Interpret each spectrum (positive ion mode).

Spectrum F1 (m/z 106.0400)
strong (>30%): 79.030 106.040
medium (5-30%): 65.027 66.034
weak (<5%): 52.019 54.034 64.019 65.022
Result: Tentative composition C5H4N3+. Observed at 21.8 min.
Peaks:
  65.027 C4H3N+•
  66.034 C4H4N+
  79.030 C4H3N2+
  106.040 C5H4N3+ (precursor)

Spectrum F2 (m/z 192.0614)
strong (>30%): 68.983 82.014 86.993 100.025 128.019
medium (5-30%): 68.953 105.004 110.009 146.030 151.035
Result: Unassigned. Observed at 22.2 min.

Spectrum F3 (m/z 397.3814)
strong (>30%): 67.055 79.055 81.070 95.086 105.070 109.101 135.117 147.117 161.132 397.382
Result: The ion is C29H49+. Likely class: Steroids and steroid derivatives. Observed at 21.7 min.
Peaks:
  67.055 C5H7+
  79.055 C6H7+
  81.070 C6H9+
  95.086 C7H11+
  105.070 C8H9+
  109.101 C8H13+
  135.117 C10H15+
  147.117 C11H15+
  161.132 C12H17+
  397.382 C29H49+ (precursor)

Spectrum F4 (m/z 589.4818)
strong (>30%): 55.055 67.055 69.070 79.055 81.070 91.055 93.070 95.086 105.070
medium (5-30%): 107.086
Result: Tentative composition C37H65O5+. Observed at 20.9 min.
Peaks:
  55.055 C4H7+
  67.055 C5H7+
  69.070 C5H9+
  79.055 C6H7+
  81.070 C6H9+
  91.055 C7H7+
  93.070 C7H9+
  95.086 C7H11+
  105.070 C8H9+
  107.086 C8H11+

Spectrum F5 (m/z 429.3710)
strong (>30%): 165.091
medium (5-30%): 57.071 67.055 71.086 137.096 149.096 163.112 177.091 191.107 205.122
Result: The ion is C29H49O2+. Likely class: Prenol lipids. Observed at 21.7 min.
Structure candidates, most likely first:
  Cc1c(C)c2c(c(C)c1O)C=CC(C)(CCCC(C)CCCC(C)CCCC(C)C)O2 as [M+H]+: 0.12
  Tocopherylquinone, CC1=C(C)C(=O)C(CCC(C)(O)CCCC(C)CCCC(C)CCCC(C)C)=C(C)C1=O as [M+H-H2O]+: 0.09
  Cc1c(C)c2c(c(C)c1O)CCC(C)(CCCC(C)CCCC(C)CCCC(C)(C)O)O2 as [M+H-H2O]+: 0.04
  13-hydroxy-alpha-tocopherol, Cc1c(C)c2c(c(C)c1O)CCC(C)(CCCC(C)CCCC(C)CCCC(C)CO)O2 as [M+H-H2O]+: 0.03
  other: 0.72
Peaks:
  57.071 C4H9+
  67.055 C5H7+
  71.086 C5H11+
  137.096 C9H13O+
  149.096 C10H13O+
  163.112 C11H15O+
  165.091 C10H13O2+
  177.091 C11H13O2+
  191.107 C12H15O2+
  205.122 C13H17O2+

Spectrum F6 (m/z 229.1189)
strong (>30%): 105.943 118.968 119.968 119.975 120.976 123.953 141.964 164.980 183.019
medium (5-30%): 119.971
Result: No annotation. Observed at 22.1 min.

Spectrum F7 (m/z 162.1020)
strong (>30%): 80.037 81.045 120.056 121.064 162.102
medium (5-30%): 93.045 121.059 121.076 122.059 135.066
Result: The ion is C9H12N3+. Observed at 21.1 min.
Peaks:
  80.037 C4H4N2+•
  81.045 C4H5N2+
  93.045 C5H5N2+
  120.056 C6H6N3+
  121.064 C6H7N3+•
  121.076 C7H9N2+
  162.102 C9H12N3+ (precursor)

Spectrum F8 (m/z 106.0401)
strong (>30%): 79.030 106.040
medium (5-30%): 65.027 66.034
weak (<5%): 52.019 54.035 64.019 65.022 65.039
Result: Tentative composition C5H4N3+. Observed at 21.1 min.
Peaks:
  52.019 C3H2N+
  65.027 C4H3N+•
  66.034 C4H4N+
  79.030 C4H3N2+
  106.040 C5H4N3+ (precursor)

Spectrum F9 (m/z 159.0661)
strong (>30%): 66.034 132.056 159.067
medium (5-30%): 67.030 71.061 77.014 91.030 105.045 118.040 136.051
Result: The ion is C8H7N4+. Observed at 22.1 min.
Peaks:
  66.034 C4H4N+
  67.030 C3H3N2+
  77.014 C4HN2+
  91.030 C5H3N2+
  105.045 C6H5N2+
  118.040 C6H4N3+
  132.056 C7H6N3+
  159.067 C8H7N4+ (precursor)

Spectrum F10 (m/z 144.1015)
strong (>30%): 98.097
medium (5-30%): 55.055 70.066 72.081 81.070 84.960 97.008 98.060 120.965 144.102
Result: The ion is C7H14NO2+. Observed at 22.4 min.
Peaks:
  55.055 C4H7+
  70.066 C4H8N+
  72.081 C4H10N+
  81.070 C6H9+
  98.060 C5H8NO+
  98.097 C6H12N+
  144.102 C7H14NO2+ (precursor)

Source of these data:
Source: Arabidopsis thaliana
Mass spectrometer: Q Exactive
Study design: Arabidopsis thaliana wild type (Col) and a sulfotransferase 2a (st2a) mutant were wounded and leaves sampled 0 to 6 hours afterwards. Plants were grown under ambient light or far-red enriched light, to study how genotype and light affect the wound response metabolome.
Extract: methanol-water (1:1)
Treatment: wounding
Time: 6 h after wounding
Genotype: sulfotransferase 2a mutant
Material: leaves
Method: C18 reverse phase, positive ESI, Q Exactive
Setting: far-red enriched light
Study: Athaliana WT mutant 0-6h positive mode
MassIVE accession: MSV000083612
